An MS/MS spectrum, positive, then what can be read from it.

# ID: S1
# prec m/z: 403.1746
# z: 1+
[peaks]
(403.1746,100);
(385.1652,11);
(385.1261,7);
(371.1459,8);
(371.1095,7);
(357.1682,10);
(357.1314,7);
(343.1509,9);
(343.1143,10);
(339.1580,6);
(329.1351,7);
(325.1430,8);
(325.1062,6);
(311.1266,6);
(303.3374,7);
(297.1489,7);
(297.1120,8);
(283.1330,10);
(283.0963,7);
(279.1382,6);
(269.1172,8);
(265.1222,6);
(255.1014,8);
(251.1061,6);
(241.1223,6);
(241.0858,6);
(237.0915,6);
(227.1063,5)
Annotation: Ion formula C22H27O7+; adduct and structure open. (p = 0.96). Retention time: 8.3 min.
Assigned peaks: 403.1746 C22H27O7+ (precursor); 385.1652 C22H25O6+ (H2O lost); 325.1430 C20H21O4+ (C2H6O3 lost); 297.1489 C19H21O3+ (C3H6O4 lost); 297.1120 C18H17O4+ (C4H10O3 lost); 283.1330 C18H19O3+ (C4H8O4 lost); 283.0963 C17H15O4+ (C5H12O3 lost); 279.1382 C19H19O2+ (C3H8O5 lost); 269.1172 C17H17O3+ (C5H10O4 lost); 265.1222 C18H17O2+ (C4H10O5 lost); 255.1014 C16H15O3+ (C6H12O4 lost); 241.1223 C16H17O2+ (C6H10O5 lost); 241.0858 C15H13O3+ (C7H14O4 lost); 237.0915 C16H13O2+ (C6H14O5 lost); 227.1063 C15H15O2+ (C7H12O5 lost)

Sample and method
Listed for the study as a whole: Synechococcus, environmental samples
Mass spectrometer: Orbitrap QExactive HF
Preparation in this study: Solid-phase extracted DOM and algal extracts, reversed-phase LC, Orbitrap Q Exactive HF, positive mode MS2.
Material: mixture of algal extract and marine DOM
Title: DOM Interlab-LCMS 2021 - lab15
Keywords: DOM, Interlab Study
